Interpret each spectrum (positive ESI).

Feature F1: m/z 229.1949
67.0546;6.16 C5H7+
81.0700;6.02 C6H9+
91.0542;9.02 C7H7+
93.0699;3.97 C7H9+
95.0855;12.95 C7H11+
98.9842;6.81
105.0699;6.13 C8H9+
107.0854;4.52 C8H11+
109.1012;4.07 C8H13+
119.0855;8.21 C9H11+
121.1011;15.84
131.0853;3.99 C10H11+ (loss of C7H14)
133.1011;24.66 C10H13+ (loss of C7H12)
135.1165;9.42 C10H15+ (loss of C7H10)
145.1010;5.14 C11H13+ (loss of C6H12)
147.1167;28.34 C11H15+ (loss of C6H10)
155.0104;15.22
159.1165;5.03 C12H15+ (loss of C5H10)
161.1325;5.33 C12H17+ (loss of C5H8)
173.1324;6.77 C13H17+ (loss of C4H8)
187.1482;6.20 C14H19+ (loss of C3H6)
229.1951;100.00 C17H25+ (precursor)
Assignment: The ion is C17H25+. Eluted at 6.7 min.

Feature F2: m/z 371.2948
81.0701;25.20 C6H9+
91.0572;11.63
95.0856;28.52 C7H11+
105.0700;12.40 C8H9+
107.0855;20.45 C8H11+
109.1011;30.44 C8H13+
119.0857;15.14 C9H11+
121.1012;30.03
133.1009;19.51 C10H13+
135.1168;26.73 C10H15+
147.1167;21.40 C11H15+
149.1323;16.83 C11H17+
161.1320;19.09 C12H17+
163.1482;10.47 C12H19+
175.1483;14.29 C13H19+
201.1629;13.60 C15H21+
215.1801;16.65 C16H23+
229.1950;11.99 C17H25+
261.1842;12.68 C17H25O2+
289.2160;14.84 C19H29O2+ (loss of C6H10)
339.2681;11.72 C24H35O+ (loss of CH4O)
371.2963;100.00 C25H39O2+ (precursor)
Assignment: The ion is C25H39O2+. Class: Steroids and steroid derivatives. Eluted at 6.8 min.

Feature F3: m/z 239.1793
55.0547;5.94 C4H7+
57.0702;3.90 C4H9+
67.0545;6.26 C5H7+
69.0703;4.83 C5H9+
71.0857;6.56 C5H11+
81.0700;8.32 C6H9+
83.0858;5.01 C6H11+
85.0651;2.93
95.0856;17.54 C7H11+
105.0698;3.02 C8H9+
109.1015;6.72 C8H13+
121.1011;4.64
143.0859;3.04 C11H11+ (loss of C7H12)
145.1013;7.87 C11H13+ (loss of C7H10)
157.1012;12.32 C12H13+ (loss of C6H10)
169.1011;6.62 C13H13+ (loss of C5H10)
171.1168;9.06 C13H15+ (loss of C5H8)
183.1173;7.33 C14H15+ (loss of C4H8)
189.1647;3.41 C14H21+ (loss of C4H2)
197.1327;5.32 C15H17+ (loss of C3H6)
211.1471;5.66 C16H19+ (loss of C2H4)
239.1795;100.00 C18H23+ (precursor)
Assignment: The ion is C18H23+. Eluted at 6.8 min.

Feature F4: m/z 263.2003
55.0547;12.61 C4H7+
67.0545;17.25 C5H7+
69.0703;14.51 C5H9+
79.0545;13.56 C6H7+
81.0700;43.21 C6H9+
93.0699;41.48 C7H9+
95.0855;55.13 C7H11+
105.0697;17.31 C8H9+
107.0855;58.84 C8H11+
109.1012;34.06 C8H13+
119.0857;14.45 C9H11+
121.1011;49.83
123.1169;12.85 C9H15+
133.1011;26.29 C10H13+
135.1167;45.73 C10H15+
147.1167;29.64 C11H15+
149.1325;72.66 C11H17+
161.1324;11.37 C12H17+
203.1794;15.95 C15H23+ (loss of C2H4O2)
227.1795;14.48 C17H23+ (loss of 2 H2O)
245.1898;14.37 C17H25O+ (loss of H2O)
263.2005;100.00 C17H27O2+ (precursor)
Assignment: The ion is C17H27O2+. Eluted at 6.8 min.

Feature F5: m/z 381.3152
81.0700;10.06 C6H9+
93.0698;5.22 C7H9+
95.0855;10.89 C7H11+
107.0855;6.96 C8H11+
109.1012;11.66 C8H13+
119.0854;5.42 C9H11+
121.1013;5.60
135.1167;5.35 C10H15+
145.1012;5.12 C11H13+
159.1167;6.73 C12H15+
161.1322;6.26 C12H17+
187.1480;5.78 C14H19+
201.1638;8.81 C15H21+
215.1789;6.30 C16H23+
227.1797;6.71 C17H23+
241.1948;13.55 C18H25+
255.2105;14.59 C19H27+
269.2261;7.77 C20H29+
281.2263;5.81 C21H29+
283.2415;12.29 C21H31+ (loss of C6H10O)
363.3046;34.99 C27H39+ (loss of H2O)
381.3148;100.00 C27H41O+ (precursor)
Assignment: The ion is C27H41O+. Class: Steroids and steroid derivatives. Eluted at 6.8 min.

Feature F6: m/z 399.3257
81.0700;27.81 C6H9+
93.0699;12.50 C7H9+
95.0855;33.54 C7H11+
97.1012;11.37 C7H13+
105.0698;11.11 C8H9+
107.0855;22.40 C8H11+
109.1011;26.90 C8H13+
119.0854;15.86 C9H11+
121.1011;20.72
133.1010;15.37 C10H13+
135.1167;23.32 C10H15+
147.1167;23.30 C11H15+
149.1324;19.89 C11H17+
161.1324;20.43 C12H17+
163.1480;12.27 C12H19+
175.1479;14.03 C13H19+
189.1634;10.28 C14H21+
215.1794;20.09 C16H23+
263.2001;13.59 C17H27O2+
289.2159;14.05 C19H29O2+
303.2318;10.30 C20H31O2+ (loss of C7H12)
399.3254;100.00 C27H43O2+ (precursor)
Assignment: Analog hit: ChenoDeoxyCholic acid | CC(CCC(=O)O)C1CCC2C3C(O)CC4CC(O)CCC4(C)C3CCC12C | [M+H-2H2O]+ | delta +42.0470 | +C3H6. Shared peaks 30, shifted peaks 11. That gives C27H43O2+. Eluted at 6.8 min.

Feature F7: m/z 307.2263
67.0544;4.64 C5H7+
81.0702;13.04 C6H9+
91.0541;6.34 C7H7+
93.0699;7.97 C7H9+
95.0490;4.65 C6H7O+
95.0855;9.06 C7H11+
107.0855;4.31 C8H11+
119.0855;7.77 C9H11+
121.1010;5.99
133.1013;7.29 C10H13+
135.1167;5.93 C10H15+
145.1010;4.91 C11H13+
149.0960;4.20 C10H13O+
151.1115;4.45 C10H15O+
159.1168;8.76 C12H15+
163.1109;5.50 C11H15O+
177.1278;7.70 C12H17O+
257.1898;4.09 C18H25O+ (loss of CH6O2)
265.2717;4.66
275.2005;23.08 C18H27O2+ (loss of CH4O)
289.2158;6.32 C19H29O2+ (loss of H2O)
307.2264;100.00 C19H31O3+ (precursor)
Assignment: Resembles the [M+H-2H2O]+ spectrum of FA 18:2;O3 (m/z 293.2111); the precursor differs by +CH2. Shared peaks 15, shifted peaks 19. Ion formula C19H31O3+. Suggests one more CH2 (methylated form or homolog). The formula is firmer than the structure. Eluted at 6.8 min.

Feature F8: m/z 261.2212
67.0545;16.10 C5H7+
71.0858;13.72 C5H11+
79.0544;13.81 C6H7+
81.0700;24.37 C6H9+
91.0542;11.05 C7H7+
93.0699;22.78 C7H9+
95.0855;25.02 C7H11+
99.0803;12.81 C6H11O+
105.0697;9.59 C8H9+
107.0855;19.38 C8H11+
109.1011;10.46 C8H13+
119.0854;10.12 C9H11+
121.1011;17.44
131.0856;13.72 C10H11+
135.1167;18.19 C10H15+
145.1012;15.47 C11H13+
147.1167;33.89 C11H15+
149.1326;12.12 C11H17+
161.1325;11.29 C12H17+
173.1324;13.23 C13H17+ (loss of C5H12O)
243.2106;40.09 C18H27+ (loss of H2O)
261.2212;100.00 C18H29O+ (precursor)
Assignment: The ion is C18H29O+. Class: Fatty Acyls. Eluted at 6.9 min.

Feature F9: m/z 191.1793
55.0547;4.22 C4H7+
67.0546;5.84 C5H7+
69.0702;12.15 C5H9+
79.0544;8.29 C6H7+
81.0701;14.25 C6H9+
83.0857;9.61 C6H11+
91.0543;5.05 C7H7+
93.0699;20.95 C7H9+ (loss of C7H14)
95.0855;48.93 C7H11+ (loss of C7H12)
97.1012;5.13 C7H13+ (loss of C7H10)
105.0696;4.15 C8H9+ (loss of C6H14)
107.0856;31.03 C8H11+ (loss of C6H12)
109.1012;24.94 C8H13+ (loss of C6H10)
121.1012;52.98
123.1168;3.83 C9H15+ (loss of C5H8)
131.0858;8.86
135.1168;51.17 C10H15+ (loss of C4H8)
147.1169;6.09 C11H15+ (loss of C3H8)
149.1327;14.18 C11H17+ (loss of C3H6)
163.1481;3.22 C12H19+ (loss of C2H4)
173.1328;16.66
191.1794;100.00 C14H23+ (precursor)
Assignment: The ion is C14H23+. Eluted at 6.9 min.

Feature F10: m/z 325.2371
55.0548;3.57
67.0545;3.72
69.0702;2.15
71.0857;11.55
79.0544;2.88
81.0700;6.27 C6H9+
83.0856;3.93 C6H11+
93.0699;3.51 C7H9+
95.0854;5.45 C7H11+
97.1012;9.44 C7H13+
99.0804;8.95 C6H11O+
107.0856;5.02 C8H11+
109.1012;3.91 C8H13+
125.0961;10.97 C8H13O+
135.0805;3.14
153.0908;2.26
177.1275;2.39 C12H17O+
203.1281;3.60 C10H19O4+
265.2734;3.06
275.2000;7.33 C18H27O2+ (loss of CH6O2)
293.2109;100.00 C18H29O3+ (loss of CH4O)
307.2265;14.15 C19H31O3+ (loss of H2O)
Assignment: Level 3: related to FA 18:3;O2, with +CH2 (+14.0157 Da). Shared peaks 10, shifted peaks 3. So [M+H]+ of C19H32O4. Treat the relationship as a lead only. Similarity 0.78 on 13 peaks. Eluted at 6.9 min.

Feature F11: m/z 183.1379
55.0547;11.68 C4H7+
57.0703;16.91 C4H9+
67.0545;8.77 C5H7+
68.9974;10.81 C3HO2+
69.0702;10.52 C5H9+
71.0130;67.33 C3H3O2+
71.0494;4.55 C4H7O+
71.0858;3.99 C5H11+
79.0544;3.39 C6H7+
81.0336;5.74 C5H5O+
81.0700;18.44 C6H9+
83.0492;3.48 C5H7O+
93.0698;3.94 C7H9+ (loss of C4H10O2)
95.0491;3.05 C6H7O+ (loss of C5H12O)
95.0855;12.84 C7H11+ (loss of C4H8O2)
97.0648;3.65 C6H9O+ (loss of C5H10O)
97.1012;4.70 C7H13+ (loss of C4H6O2)
99.0440;15.60 C5H7O2+ (loss of C6H12)
109.0648;2.82 C7H9O+ (loss of C4H10O)
113.0596;26.76 C6H9O2+ (loss of C5H10)
127.0752;10.63 C7H11O2+ (loss of C4H8)
183.1379;100.00 C11H19O2+ (precursor)
Assignment: The ion is C11H19O2+. Eluted at 6.9 min.

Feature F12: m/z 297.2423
55.0547;37.57 C4H7+
67.0545;84.33 C5H7+
69.0702;65.09 C5H9+
79.0544;27.71 C6H7+
81.0700;100.00 C6H9+
83.0856;43.29 C6H11+
93.0699;36.60 C7H9+
95.0855;99.37 C7H11+
97.0648;15.42 C6H9O+
97.1012;85.99 C7H13+
107.0855;50.73 C8H11+
109.1012;78.12 C8H13+
121.1011;20.83
123.1168;33.06 C9H15+
125.0960;72.31 C8H13O+
135.1167;56.84 C10H15+
137.1324;22.36 C10H17+
153.1273;22.42 C10H17O+
189.1119;26.71
243.2114;15.94 C18H27+ (loss of 3 H2O)
261.2211;45.17 C18H29O+ (loss of 2 H2O)
279.2317;98.39 C18H31O2+ (loss of H2O)
Assignment: The ion is C18H33O3+. Eluted at 6.9 min.

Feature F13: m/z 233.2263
55.0548;8.00 C4H7+
57.0703;6.46 C4H9+
67.0546;52.69 C5H7+
69.0701;12.06 C5H9+
79.0544;22.07 C6H7+
81.0700;64.94 C6H9+
83.0857;11.60 C6H11+
93.0699;38.40 C7H9+
95.0855;62.94 C7H11+
97.1012;7.06 C7H13+
107.0854;30.76 C8H11+
109.1012;24.11 C8H13+
121.1011;92.82
123.1168;9.23 C9H15+
133.0645;12.83
135.1168;76.17 C10H15+ (loss of C7H14)
137.1324;15.27 C10H17+ (loss of C7H12)
149.1324;31.35 C11H17+ (loss of C6H12)
151.1479;13.54 C11H19+ (loss of C6H10)
163.1483;11.74 C12H19+ (loss of C5H10)
177.1634;8.41 C13H21+ (loss of C4H8)
233.2263;100.00 C17H29+ (precursor)
Assignment: The ion is C17H29+. Eluted at 6.9 min.

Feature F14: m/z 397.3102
57.0704;14.33 C4H9+
69.0700;10.31 C5H9+
71.0857;19.95 C5H11+
81.0701;13.02 C6H9+
85.1013;18.98 C6H13+
95.0854;14.04 C7H11+
105.0700;10.06 C8H9+
109.1010;12.99 C8H13+
112.9997;16.31
119.0853;15.09 C9H11+
121.0648;10.84 C8H9O+
121.1012;12.10
133.1013;15.08 C10H13+
145.1010;9.99 C11H13+
147.1166;12.34 C11H15+
227.1811;9.94
241.1942;10.57 C18H25+
255.2097;11.11 C19H27+
271.2046;11.21 C19H27O+
351.3443;12.72
379.2992;11.20 C27H39O+ (loss of H2O)
397.3094;100.00 C27H41O2+ (precursor)
Assignment: The ion is C27H41O2+. Eluted at 6.9 min.

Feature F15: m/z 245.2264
67.0546;12.51 C5H7+
69.0702;7.31 C5H9+
79.0545;7.80 C6H7+
81.0700;18.24 C6H9+
91.0540;12.98 C7H7+
93.0700;15.58 C7H9+
95.0855;20.53 C7H11+
105.0697;17.96 C8H9+
107.0854;12.62 C8H11+
109.1013;11.39 C8H13+
119.0855;23.02 C9H11+
121.1012;21.22
123.1167;6.32 C9H15+
133.1011;30.54 C10H13+
135.1170;13.87 C10H15+
147.1169;20.75 C11H15+ (loss of C7H14)
149.1326;14.16 C11H17+ (loss of C7H12)
161.1322;17.21 C12H17+ (loss of C6H12)
163.1480;9.94 C12H19+ (loss of C6H10)
175.1481;16.09 C13H19+ (loss of C5H10)
189.1637;7.75 C14H21+ (loss of C4H8)
245.2265;100.00 C18H29+ (precursor)
Assignment: The ion is C18H29+. Possibly formed in the source. Eluted at 7.0 min.

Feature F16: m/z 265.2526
55.0547;31.62 C4H7+
57.0703;29.69 C4H9+
67.0546;33.03 C5H7+
69.0702;79.79 C5H9+
71.0858;17.30 C5H11+
81.0700;63.72 C6H9+
83.0856;69.53 C6H11+
93.0699;26.12 C7H9+
95.0855;77.29 C7H11+
97.0648;12.26 C6H9O+
97.1011;62.11 C7H13+
107.0855;27.93 C8H11+
109.1011;46.85 C8H13+
111.1168;27.39 C8H15+
121.1011;42.24
123.1167;21.04 C9H15+
135.1167;45.24 C10H15+
149.1324;33.67 C11H17+
163.1481;22.08 C12H19+
177.1637;13.90 C13H21+ (loss of C5H12O)
247.2419;60.45 C18H31+ (loss of H2O)
265.2525;100.00 C18H33O+ (precursor)
Assignment: The ion is C18H33O+. Eluted at 7.0 min.

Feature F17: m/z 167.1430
55.0547;26.81 C4H7+
57.0339;10.88 C3H5O+
67.0545;14.97 C5H7+
69.0702;60.64 C5H9+ (loss of C6H10O)
71.0494;11.85 C4H7O+ (loss of C7H12)
79.0543;8.12 C6H7+ (loss of C5H12O)
81.0700;29.37 C6H9+ (loss of C5H10O)
83.0492;14.92 C5H7O+ (loss of C6H12)
83.0856;55.81 C6H11+ (loss of C5H8O)
85.0648;6.76 C5H9O+ (loss of C6H10)
93.0699;35.99 C7H9+ (loss of C4H10O)
95.0855;27.27 C7H11+ (loss of C4H8O)
97.0648;24.29 C6H9O+ (loss of C5H10)
97.1011;12.62 C7H13+ (loss of C4H6O)
107.0855;32.81 C8H11+ (loss of C3H8O)
109.1011;19.86 C8H13+ (loss of C3H6O)
111.0804;20.45 C7H11O+ (loss of C4H8)
121.1011;20.95
123.1167;10.57 C9H15+ (loss of C2H4O)
125.0962;5.91 C8H13O+ (loss of C3H6)
149.1324;78.03 C11H17+ (loss of H2O)
167.1429;100.00 C11H19O+ (precursor)
Assignment: The ion is C11H19O+. Eluted at 7.0 min.

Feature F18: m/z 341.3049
55.0547;16.32 C4H7+
57.0339;11.20 C3H5O+
57.0703;26.86 C4H9+
67.0546;39.62 C5H7+
69.0702;39.72 C5H9+
71.0858;21.53 C5H11+
75.0443;7.90 C3H7O2+
81.0700;78.52 C6H9+
83.0856;53.37 C6H11+
85.0648;5.13 C5H9O+
85.1012;12.21 C6H13+
95.0855;100.00 C7H11+
97.1012;60.21 C7H13+
99.0805;15.33 C6H11O+
109.1012;56.98 C8H13+
111.1168;26.81 C8H15+
123.1168;27.76 C9H15+
125.1323;4.29 C9H17+
137.1324;15.32 C10H17+
151.1481;4.99 C11H19+
267.2682;41.67 C18H35O+ (loss of C3H6O2)
341.3071;20.94 C21H41O3+ (precursor)
Assignment: The ion is C21H41O3+. Eluted at 7.0 min.

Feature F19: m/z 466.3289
58.0655;2.49
69.0702;2.58
81.0700;2.18
83.0856;2.82
84.0809;11.29 C5H10N+
97.1010;2.20
98.9841;2.05
155.0102;8.00 C3H8O5P+
294.3154;100.00 C20H40N+
312.3260;42.11 C20H42NO+
392.2912;5.18 C20H43NO4P+ (loss of C3H6O2)
448.3179;15.99 C23H47NO5P+ (loss of H2O)
466.3296;20.17 C23H49NO6P+ (precursor)
Assignment: Ion C23H49NO6P+, likely [M+H]+ of C23H48NO6P; structure open. Class: Glycerophospholipids. Eluted at 7.1 min.

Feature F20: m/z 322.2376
55.0547;8.64 C4H7+
67.0546;9.75 C5H7+
70.0654;7.75 C4H8N+
71.0857;39.48 C5H11+
79.0544;17.41 C6H7+
83.0854;7.93 C6H11+
93.0700;12.77 C7H9+
97.1012;27.93 C7H13+
99.0805;35.40 C6H11O+
107.0852;33.84 C8H11+
109.1014;10.65 C8H13+
125.0960;59.91 C8H13O+
135.0805;12.98 C9H11O+
138.1283;12.23 C9H16N+
153.0910;16.00 C9H13O2+
164.1069;66.65 C10H14NO+
192.1381;85.69 C12H18NO+
203.1270;31.54
224.1646;8.11 C13H22NO2+ (loss of C6H10O)
262.2178;12.49
290.2111;100.00 C18H28NO2+ (loss of CH4O)
322.2394;67.97 C19H32NO3+ (precursor)
Assignment: Ion C19H32NO3+, likely [M+H]+ of C19H31NO3; structure open. Eluted at 7.1 min.

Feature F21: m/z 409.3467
69.0702;24.93 C5H9+
81.0700;17.31 C6H9+
83.0857;24.96 C6H11+
93.0699;14.93 C7H9+
95.0856;49.98 C7H11+
97.1012;22.27 C7H13+
105.0700;16.04 C8H9+
107.0857;16.22 C8H11+
109.1012;33.57 C8H13+
119.0855;14.81 C9H11+
121.1016;14.27
133.1013;22.23 C10H13+
135.1168;15.67 C10H15+
145.1017;15.86 C11H13+
159.1167;16.11 C12H15+
161.1322;13.99 C12H17+
185.1327;16.58 C14H17+
197.1325;14.04 C15H17+
293.2258;12.76 C22H29+
341.2060;12.77
391.3338;23.41
409.3473;100.00 C29H45O+ (precursor)
Assignment: The ion is C29H45O+. Eluted at 7.1 min.

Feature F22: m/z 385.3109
81.0700;23.84 C6H9+
83.0493;19.69 C5H7O+
95.0856;28.96 C7H11+
101.0598;11.47 C5H9O2+
107.0855;20.61 C8H11+
109.1012;24.07 C8H13+
119.0856;11.35 C9H11+
121.1011;17.65
129.0546;20.53
133.1014;17.59 C10H13+
135.1168;27.25 C10H15+
147.1169;19.48 C11H15+
149.1323;17.49 C11H17+
161.1325;20.35 C12H17+
175.1481;17.13 C13H19+
189.1632;10.69 C14H21+
203.1786;10.69 C15H23+
215.1795;20.13 C16H23+
275.2017;11.11
321.2574;13.07 C24H33+ (loss of C2H8O2)
339.2682;16.11 C24H35O+ (loss of C2H6O)
385.3097;100.00 C26H41O2+ (precursor)
Assignment: The ion is C26H41O2+. Class: Steroids and steroid derivatives. Eluted at 7.1 min.

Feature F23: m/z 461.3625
67.0543;3.00
69.0703;5.29 C5H9+
81.0700;12.72 C6H9+
83.0859;2.39
95.0857;9.17 C7H11+
109.1011;9.56 C8H13+
119.0855;3.79
123.1169;4.59 C9H15+
137.1326;2.58
149.0964;7.78 C10H13O+
163.1116;7.38 C11H15O+
165.0910;100.00 C10H13O2+
177.0906;4.49 C11H13O2+
202.0987;2.23
205.1225;10.19 C13H17O2+
426.4200;2.51
443.3519;5.45 C29H47O3+ (loss of H2O)
Assignment: The ion is C29H49O4+. Class: Prenol lipids. Eluted at 7.1 min.

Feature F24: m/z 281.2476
55.0547;18.44 C4H7+
57.0704;83.59 C4H9+
67.0546;48.46 C5H7+
69.0702;32.98 C5H9+
71.0858;80.03 C5H11+
79.0544;24.13 C6H7+
81.0700;100.00 C6H9+
83.0856;32.18 C6H11+
85.0648;10.94 C5H9O+
91.0542;15.94 C7H7+
95.0855;49.10 C7H11+
97.1012;29.57 C7H13+
107.0854;37.82 C8H11+
109.1011;36.25 C8H13+
119.0855;13.33 C9H11+
121.1011;15.32
123.1168;37.23 C9H15+
133.1011;24.05 C10H13+
141.1272;45.02 C9H17O+
147.1167;11.06 C11H15+
245.2262;15.67 C18H29+ (loss of 2 H2O)
281.2474;16.43 C18H33O2+ (precursor)
Assignment: The ion is C18H33O2+. Class: Fatty Acyls. Eluted at 7.2 min.

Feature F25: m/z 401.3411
57.0703;8.56 C4H9+
71.0857;13.67 C5H11+
81.0700;17.68 C6H9+
83.0856;10.69 C6H11+
85.1015;8.03 C6H13+
95.0854;27.93 C7H11+
97.1010;14.31 C7H13+
105.0697;8.82 C8H9+
107.0854;7.50 C8H11+
109.1011;24.07 C8H13+
121.1010;11.46
131.0858;8.58 C10H11+
133.1012;26.34 C10H13+
145.1014;8.40 C11H13+
157.1008;15.08 C12H13+
161.1320;7.08 C12H17+
199.1480;7.90 C15H19+
211.1476;10.14 C16H19+
343.2215;16.21
365.3197;19.71 C27H41+ (loss of 2 H2O)
383.3308;100.00 C27H43O+ (loss of H2O)
401.3422;27.76 C27H45O2+ (precursor)
Assignment: The ion is C27H45O2+. Class: Steroids and steroid derivatives. Eluted at 7.2 min.

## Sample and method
Source given for the study: environmental samples
Acquired on: Q Exactive
Study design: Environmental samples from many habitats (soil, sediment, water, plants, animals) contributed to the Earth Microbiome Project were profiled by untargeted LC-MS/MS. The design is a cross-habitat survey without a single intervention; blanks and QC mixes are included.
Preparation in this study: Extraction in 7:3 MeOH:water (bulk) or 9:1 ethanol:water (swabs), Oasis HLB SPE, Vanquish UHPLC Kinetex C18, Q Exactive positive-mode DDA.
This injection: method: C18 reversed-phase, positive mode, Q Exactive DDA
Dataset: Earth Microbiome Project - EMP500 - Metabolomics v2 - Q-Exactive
